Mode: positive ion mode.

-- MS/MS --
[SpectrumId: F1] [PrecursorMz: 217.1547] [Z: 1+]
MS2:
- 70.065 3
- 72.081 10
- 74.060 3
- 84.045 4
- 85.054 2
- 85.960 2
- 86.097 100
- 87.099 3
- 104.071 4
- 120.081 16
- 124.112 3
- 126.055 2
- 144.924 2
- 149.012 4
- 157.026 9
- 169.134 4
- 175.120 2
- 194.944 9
C10H21N2O3+; most likely C10H20N2O3 as [M+H]+. No structure assigned. Class: Carboxylic acids and derivatives. Confidence 0.95. Retention time: 1.1 min.
Peak assignments: 120.081 C8H10N+ (loss of C2H11NO3); 104.071 C4H10NO2+; 86.097 C5H12N+; 72.081 C4H10N+

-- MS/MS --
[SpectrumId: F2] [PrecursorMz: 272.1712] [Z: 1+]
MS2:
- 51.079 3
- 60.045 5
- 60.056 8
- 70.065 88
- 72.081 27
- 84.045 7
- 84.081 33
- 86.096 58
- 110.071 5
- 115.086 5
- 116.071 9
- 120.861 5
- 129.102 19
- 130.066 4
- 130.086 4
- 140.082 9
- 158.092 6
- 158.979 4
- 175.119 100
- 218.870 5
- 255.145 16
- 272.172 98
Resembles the [M+H]+ spectrum of isoleucylarginine (CCC(C)C(N)C(=O)NC(CCCN=C(N)N)C(=O)O, m/z 288.2030); the precursor differs by -CH4. Ion C11H22N5O3+, neutral C11H21N5O3. The scaffold is a hypothesis. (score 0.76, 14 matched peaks). Retention time: 1.1 min.
Peak assignments: 272.172 C11H22N5O3+ precursor; 255.145 C11H19N4O3+ (loss of NH3); 175.119 C6H15N4O2+ (loss of C5H7NO); 158.092 C6H12N3O2+; 140.082 C6H10N3O+; 130.086 C6H12NO2+; 130.066 C9H8N+; 129.102 C6H13N2O+; 116.071 C5H10NO2+; 115.086 C5H11N2O+; 110.071 C5H8N3+; 86.096 C5H12N+; 84.081 C5H10N+; 84.045 C4H6NO+; 72.081 C4H10N+; 70.065 C4H8N+

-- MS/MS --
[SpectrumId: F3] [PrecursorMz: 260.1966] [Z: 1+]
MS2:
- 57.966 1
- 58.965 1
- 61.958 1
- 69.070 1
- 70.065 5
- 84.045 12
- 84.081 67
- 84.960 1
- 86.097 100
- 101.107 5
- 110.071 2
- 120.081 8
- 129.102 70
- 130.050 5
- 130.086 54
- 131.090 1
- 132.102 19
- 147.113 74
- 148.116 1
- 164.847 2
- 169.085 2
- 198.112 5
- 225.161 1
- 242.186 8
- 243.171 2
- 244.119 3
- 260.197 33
C12H26N3O3+; most likely C12H25N3O3 as [M+H]+. No structure assigned. Class: Carboxylic acids and derivatives. Confidence 0.98. Retention time: 1.1 min.
Peak assignments: 260.197 C12H26N3O3+ precursor; 242.186 C12H24N3O2+ (loss of H2O); 147.113 C6H15N2O2+; 132.102 C6H14NO2+; 130.086 C6H12NO2+; 130.050 C5H8NO3+; 129.102 C6H13N2O+; 120.081 C8H10N+; 101.107 C5H13N2+; 86.097 C5H12N+; 84.081 C5H10N+; 84.045 C4H6NO+; 70.065 C4H8N+
Chance of each structure for C12H25N3O3 [M+H]+: leucyllysine, CC(C)CC(N)C(=O)NC(CCCCN)C(=O)O 0.13; isoleucyl-lysine, CCC(C)C(N)C(=O)NC(CCCCN)C(=O)O 0.04; none of these 0.83

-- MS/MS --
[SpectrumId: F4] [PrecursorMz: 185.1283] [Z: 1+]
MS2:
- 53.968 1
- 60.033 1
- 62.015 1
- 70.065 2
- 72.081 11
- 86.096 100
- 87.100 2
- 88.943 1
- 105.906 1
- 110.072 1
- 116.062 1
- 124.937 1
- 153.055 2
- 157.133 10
Composition C9H17N2O2+; not identified further. Class: Carboxylic acids and derivatives. Confidence 1.00. Retention time: 1.1 min.
Peak assignments: 157.133 C8H17N2O+ (loss of CO); 86.096 C5H12N+ (loss of C4H5NO2); 72.081 C4H10N+

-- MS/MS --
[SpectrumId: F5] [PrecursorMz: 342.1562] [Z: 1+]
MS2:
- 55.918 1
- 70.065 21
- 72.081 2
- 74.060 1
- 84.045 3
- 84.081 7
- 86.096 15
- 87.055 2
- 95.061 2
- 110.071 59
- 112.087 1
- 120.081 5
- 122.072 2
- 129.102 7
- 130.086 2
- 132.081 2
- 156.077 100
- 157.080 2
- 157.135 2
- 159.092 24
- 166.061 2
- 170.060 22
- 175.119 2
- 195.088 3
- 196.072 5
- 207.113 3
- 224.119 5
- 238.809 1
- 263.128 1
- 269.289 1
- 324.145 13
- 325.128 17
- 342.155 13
Composition C17H20N5O3+; not identified further. Class: Carboxylic acids and derivatives. Confidence 0.99. Retention time: 1.2 min.
Peak assignments: 342.155 C17H20N5O3+ precursor; 324.145 C17H18N5O2+ (loss of H2O); 224.119 C14H14N3+; 196.072 C8H10N3O3+; 170.060 C11H8NO+; 159.092 C10H11N2+; 156.077 C6H10N3O2+; 129.102 C6H13N2O+; 120.081 C8H10N+; 110.071 C5H8N3+; 86.096 C5H12N+; 84.081 C5H10N+; 70.065 C4H8N+

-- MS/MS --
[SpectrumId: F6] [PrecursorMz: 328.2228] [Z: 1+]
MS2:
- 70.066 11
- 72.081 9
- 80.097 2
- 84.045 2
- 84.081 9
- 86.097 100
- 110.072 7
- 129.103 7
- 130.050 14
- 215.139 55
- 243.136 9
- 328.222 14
Composition C16H30N3O4+; not identified further. Confidence 1.00. Retention time: 1.4 min.
Peak assignments: 328.222 C16H30N3O4+ precursor; 215.139 C10H19N2O3+; 130.050 C5H8NO3+; 129.103 C6H13N2O+; 110.072 C5H8N3+; 86.097 C5H12N+; 84.081 C5H10N+; 72.081 C4H10N+; 70.066 C4H8N+

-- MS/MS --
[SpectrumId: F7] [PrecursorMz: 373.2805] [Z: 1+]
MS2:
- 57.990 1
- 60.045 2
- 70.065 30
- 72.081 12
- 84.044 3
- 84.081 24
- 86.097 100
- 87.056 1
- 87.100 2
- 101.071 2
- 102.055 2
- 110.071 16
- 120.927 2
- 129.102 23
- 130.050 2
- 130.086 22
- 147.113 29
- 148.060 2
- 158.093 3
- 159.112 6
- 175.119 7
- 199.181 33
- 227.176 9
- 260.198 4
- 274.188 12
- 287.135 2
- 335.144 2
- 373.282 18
Tentative: isoleucylisoleucyllysine (C18H36N4O4, [M+H]+), CCC(C)C(N)C(=O)NC(C(=O)NC(CCCCN)C(=O)O)C(C)CC, or a close isomer. Compound class: Polypeptides. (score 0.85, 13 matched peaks). Retention time: 1.5 min.
Peak assignments: 373.282 C18H37N4O4+ precursor; 260.198 C12H26N3O3+; 227.176 C12H23N2O2+; 199.181 C11H23N2O+; 147.113 C6H15N2O2+; 130.086 C6H12NO2+; 130.050 C5H8NO3+; 129.102 C6H13N2O+; 110.071 C5H8N3+; 102.055 C4H8NO2+; 86.097 C5H12N+; 84.081 C5H10N+; 84.044 C4H6NO+; 72.081 C4H10N+; 70.065 C4H8N+

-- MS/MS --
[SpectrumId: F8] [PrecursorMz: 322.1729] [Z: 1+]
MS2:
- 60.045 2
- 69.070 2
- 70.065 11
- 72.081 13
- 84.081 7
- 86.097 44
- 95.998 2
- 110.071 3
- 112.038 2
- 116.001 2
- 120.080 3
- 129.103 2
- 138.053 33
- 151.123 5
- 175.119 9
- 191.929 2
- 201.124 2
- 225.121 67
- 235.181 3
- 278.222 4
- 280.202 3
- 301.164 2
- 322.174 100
C14H25N3NaO4+; most likely C14H25N3O4 as [M+Na]+. No structure assigned. Confidence 0.92. Retention time: 1.5 min.
Peak assignments: 322.174 C14H25N3NaO4+ precursor; 235.181 C14H23N2O+ (loss of H2NNaO3); 225.121 C9H18N2NaO3+ (loss of C5H7NO); 151.123 C9H15N2+; 138.053 C5H9NNaO2+; 120.080 C8H10N+; 110.071 C5H8N3+; 86.097 C5H12N+; 84.081 C5H10N+; 72.081 C4H10N+; 70.065 C4H8N+
Chance of each structure for C14H25N3O4 [M+Na]+: Leu-Ala-Pro, CC(C)CC(N)C(=O)NC(C)C(=O)N1CCCC1C(=O)O 0.22; Ile-Ala-Pro, CCC(C)C(N)C(=O)NC(C)C(=O)N1CCCC1C(=O)O 0.10; none of these 0.68

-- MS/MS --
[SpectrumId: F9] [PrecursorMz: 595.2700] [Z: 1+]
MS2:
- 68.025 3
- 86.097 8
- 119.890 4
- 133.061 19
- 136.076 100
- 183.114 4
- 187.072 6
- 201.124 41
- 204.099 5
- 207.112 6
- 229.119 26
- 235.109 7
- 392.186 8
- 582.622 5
C26H39N6O10+; most likely C26H38N6O10 as [M+H]+. No structure assigned. Class: Polypeptides. Confidence 0.98. Retention time: 1.6 min.
Peak assignments: 235.109 C12H15N2O3+; 229.119 C10H17N2O4+; 207.112 C11H15N2O2+; 204.099 C7H14N3O4+; 201.124 C9H17N2O3+; 136.076 C8H10NO+; 133.061 C4H9N2O3+; 86.097 C5H12N+
Chance of each structure for C26H38N6O10 [M+H]+: CC(C)CC(NC(=O)C(N)CC(=O)O)C(=O)NC(Cc1ccc(O)cc1)C(=O)NC(C)C(=O)NC(CC(N)=O)C(=O)O (in silico) 0.12; none of these 0.88

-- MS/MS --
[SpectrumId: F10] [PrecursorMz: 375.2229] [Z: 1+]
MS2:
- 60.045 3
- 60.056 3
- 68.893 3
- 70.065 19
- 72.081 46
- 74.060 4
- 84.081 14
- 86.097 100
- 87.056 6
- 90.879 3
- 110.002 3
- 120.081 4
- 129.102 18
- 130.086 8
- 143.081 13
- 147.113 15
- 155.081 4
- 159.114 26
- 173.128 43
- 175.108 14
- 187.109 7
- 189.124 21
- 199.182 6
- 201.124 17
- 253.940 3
C16H31N4O6+; most likely C16H30N4O6 as [M+H]+. No structure assigned. Class: Polypeptides. Confidence 0.97. Retention time: 1.6 min.
Peak assignments: 201.124 C9H17N2O3+; 189.124 C8H17N2O3+; 187.109 C8H15N2O3+; 175.108 C7H15N2O3+; 173.128 C8H17N2O2+; 159.114 C7H15N2O2+; 147.113 C6H15N2O2+; 143.081 C6H11N2O2+; 130.086 C6H12NO2+; 129.102 C6H13N2O+; 87.056 C3H7N2O+; 86.097 C5H12N+; 84.081 C5H10N+; 74.060 C3H8NO+; 72.081 C4H10N+; 70.065 C4H8N+

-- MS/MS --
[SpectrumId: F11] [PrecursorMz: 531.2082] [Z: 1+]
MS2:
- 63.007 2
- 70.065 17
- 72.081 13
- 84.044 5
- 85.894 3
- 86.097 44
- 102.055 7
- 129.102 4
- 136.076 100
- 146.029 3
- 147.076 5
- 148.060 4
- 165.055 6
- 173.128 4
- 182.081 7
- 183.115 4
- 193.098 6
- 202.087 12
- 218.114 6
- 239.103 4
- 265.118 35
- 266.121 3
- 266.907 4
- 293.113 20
C25H31N4O9+; most likely C25H30N4O9 as [M+H]+. No structure assigned. Confidence 0.99. Retention time: 1.6 min.
Peak assignments: 293.113 C14H17N2O5+; 265.118 C13H17N2O4+; 239.103 C11H15N2O4+; 218.114 C8H16N3O4+; 202.087 C12H12NO2+; 193.098 C10H13N2O2+; 182.081 C9H12NO3+; 173.128 C8H17N2O2+; 165.055 C9H9O3+; 147.076 C5H11N2O3+; 136.076 C8H10NO+; 129.102 C6H13N2O+; 102.055 C4H8NO2+; 86.097 C5H12N+; 84.044 C4H6NO+; 72.081 C4H10N+; 70.065 C4H8N+
Chance of each structure for C25H30N4O9 [M+H]+: NC(Cc1ccc(O)cc1)C(=O)NC(CCC(=O)O)C(=O)NCC(=O)NC(Cc1ccc(O)cc1)C(=O)O (in silico) 0.21; none of these 0.79

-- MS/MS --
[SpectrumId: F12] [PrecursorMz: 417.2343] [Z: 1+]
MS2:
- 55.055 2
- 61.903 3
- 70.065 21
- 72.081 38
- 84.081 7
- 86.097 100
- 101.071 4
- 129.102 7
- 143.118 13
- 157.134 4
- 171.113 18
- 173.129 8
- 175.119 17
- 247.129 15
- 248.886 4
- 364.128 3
C18H33N4O7+; most likely C18H32N4O7 as [M+H]+. No structure assigned. Class: Polypeptides. Confidence 0.98. Retention time: 1.6 min.
Peak assignments: 247.129 C10H19N2O5+; 175.119 C6H15N4O2+; 173.129 C8H17N2O2+; 171.113 C8H15N2O2+; 157.134 C8H17N2O+; 143.118 C7H15N2O+; 129.102 C6H13N2O+; 86.097 C5H12N+; 84.081 C5H10N+; 72.081 C4H10N+; 70.065 C4H8N+

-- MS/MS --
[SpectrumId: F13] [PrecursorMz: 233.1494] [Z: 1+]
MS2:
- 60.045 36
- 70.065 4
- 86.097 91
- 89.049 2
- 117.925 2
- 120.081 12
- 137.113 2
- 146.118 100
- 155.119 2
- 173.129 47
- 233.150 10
C10H21N2O4+; most likely C10H20N2O4 as [M+H]+. No structure assigned. Class: Carboxylic acids and derivatives. Confidence 0.99. Retention time: 1.6 min.
Peak assignments: 233.150 C10H21N2O4+ precursor; 173.129 C8H17N2O2+ (loss of C2H4O2); 146.118 C7H16NO2+ (loss of C3H5NO2); 120.081 C8H10N+; 86.097 C5H12N+; 60.045 C2H6NO+
Chance of each structure for C10H20N2O4 [M+H]+: CCC(C)C(NC(=O)C(N)CO)C(=O)OC (in silico) 0.12; none of these 0.88

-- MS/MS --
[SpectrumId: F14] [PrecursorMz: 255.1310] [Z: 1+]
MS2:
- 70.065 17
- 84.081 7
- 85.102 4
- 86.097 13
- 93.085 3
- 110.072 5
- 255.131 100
C10H20N2NaO4+; most likely C10H20N2O4 as [M+Na]+. No structure assigned. Class: Carboxylic acids and derivatives. This ion alone may not settle the call. Confidence 0.93. Retention time: 1.7 min.
Peak assignments: 255.131 C10H20N2NaO4+ precursor; 86.097 C5H12N+; 84.081 C5H10N+; 70.065 C4H8N+

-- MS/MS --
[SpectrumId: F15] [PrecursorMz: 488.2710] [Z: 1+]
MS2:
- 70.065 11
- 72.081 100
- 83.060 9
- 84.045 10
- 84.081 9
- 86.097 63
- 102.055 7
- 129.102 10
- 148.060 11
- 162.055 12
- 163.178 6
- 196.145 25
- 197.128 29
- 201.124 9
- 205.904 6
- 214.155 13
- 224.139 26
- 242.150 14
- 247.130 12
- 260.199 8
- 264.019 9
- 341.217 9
C21H38N5O8+; most likely C21H37N5O8 as [M+H]+. No structure assigned. Confidence 0.97. Retention time: 1.7 min.
Peak assignments: 341.217 C15H33O8+; 242.150 C11H20N3O3+; 224.139 C11H18N3O2+; 214.155 C10H20N3O2+; 201.124 C9H17N2O3+; 197.128 C10H17N2O2+; 196.145 C10H18N3O+; 162.055 C9H8NO2+; 148.060 C5H10NO4+; 129.102 C6H13N2O+; 102.055 C4H8NO2+; 86.097 C5H12N+; 84.081 C5H10N+; 84.045 C4H6NO+; 83.060 C4H7N2+; 72.081 C4H10N+; 70.065 C4H8N+
Chance of each structure for C21H37N5O8 [M+H]+: CC(C)CC(NC(=O)C(N)CCC(N)=O)C(=O)NC(C(=O)NC(CCC(=O)O)C(=O)O)C(C)C (in silico) 0.11; CCC(C)C(NC(=O)C(N)CCC(N)=O)C(=O)NC(C(=O)NC(CCC(=O)O)C(=O)O)C(C)C (in silico) 0.03; none of these 0.86

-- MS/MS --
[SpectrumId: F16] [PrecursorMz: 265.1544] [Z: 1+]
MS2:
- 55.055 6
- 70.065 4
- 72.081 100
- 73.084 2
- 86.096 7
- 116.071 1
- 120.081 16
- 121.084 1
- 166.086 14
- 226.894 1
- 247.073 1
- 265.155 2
Level 2: Valylphenylalanine | C14H20N2O3 | [M+H]+ | c1cccc(CC(NC(=O)C(N)C(C)C)C(=O)O)c1 Stereochemistry is not determined. (Organic acids and derivatives > Carboxylic acids and derivatives). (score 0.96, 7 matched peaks). Retention time: 1.8 min.
Peak assignments: 265.155 C14H21N2O3+ precursor; 166.086 C9H12NO2+ (piece *NC(Cc1ccccc1)C(=O)O); 120.081 C8H10N+ phenylalanine immonium; 116.071 C5H10NO2+; 86.096 C5H12N+; 72.081 C4H10N+ valine immonium; 70.065 C4H8N+; 55.055 C4H7+

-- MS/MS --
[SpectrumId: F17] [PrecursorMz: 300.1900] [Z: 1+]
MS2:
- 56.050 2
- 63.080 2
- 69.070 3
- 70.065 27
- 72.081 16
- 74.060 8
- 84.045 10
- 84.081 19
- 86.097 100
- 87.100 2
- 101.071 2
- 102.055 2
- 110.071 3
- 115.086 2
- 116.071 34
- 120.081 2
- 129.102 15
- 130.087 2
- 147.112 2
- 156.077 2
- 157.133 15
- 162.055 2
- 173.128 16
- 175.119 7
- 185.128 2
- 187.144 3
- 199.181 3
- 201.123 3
C14H26N3O4+; most likely C14H25N3O4 as [M+H]+. No structure assigned. Class: Carboxylic acids and derivatives. Confidence 0.96. Retention time: 1.8 min.
Peak assignments: 173.128 C8H17N2O2+; 157.133 C8H17N2O+; 129.102 C6H13N2O+; 116.071 C5H10NO2+; 86.097 C5H12N+; 84.081 C5H10N+; 84.045 C4H6NO+; 74.060 C3H8NO+; 72.081 C4H10N+; 70.065 C4H8N+
Chance of each structure for C14H25N3O4 [M+H]+: Ala-Ile-Pro, CCC(C)C(NC(=O)C(C)N)C(=O)N1CCCC1C(=O)O 0.17; Ile-Ala-Pro, CCC(C)C(N)C(=O)NC(C)C(=O)N1CCCC1C(=O)O 0.07; Leu-Ala-Pro, CC(C)CC(N)C(=O)NC(C)C(=O)N1CCCC1C(=O)O 0.06; none of these 0.70

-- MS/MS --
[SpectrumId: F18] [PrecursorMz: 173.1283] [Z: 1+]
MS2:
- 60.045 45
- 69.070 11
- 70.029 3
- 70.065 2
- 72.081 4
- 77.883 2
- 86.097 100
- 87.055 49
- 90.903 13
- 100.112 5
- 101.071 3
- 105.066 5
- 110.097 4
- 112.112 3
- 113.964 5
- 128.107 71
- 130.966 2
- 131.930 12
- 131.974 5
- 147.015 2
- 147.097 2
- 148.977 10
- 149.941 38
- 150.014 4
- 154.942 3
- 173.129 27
Composition C8H17N2O2+; not identified further. Class: Carboxylic acids and derivatives. Confidence 1.00. Retention time: 1.9 min.
Peak assignments: 173.129 C8H17N2O2+ precursor; 128.107 C7H14NO+ (loss of CH3NO); 110.097 C7H12N+ (loss of CH5NO2); 105.066 C3H9N2O2+ (loss of C5H8); 100.112 C6H14N+ (loss of C2H3NO2); 87.055 C3H7N2O+ (loss of C5H10O); 86.097 C5H12N+ (loss of C3H5NO2); 69.070 C5H9+; 60.045 C2H6NO+

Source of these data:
Species: Mus musculus
Acquired on: Q Exactive
Preparation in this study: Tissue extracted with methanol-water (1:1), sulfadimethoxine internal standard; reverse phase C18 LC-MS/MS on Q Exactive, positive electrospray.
Extract: methanol-water (1:1)
Method: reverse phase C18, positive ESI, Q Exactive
Study: ABX 3D Mouse Plates 1-16
Accession: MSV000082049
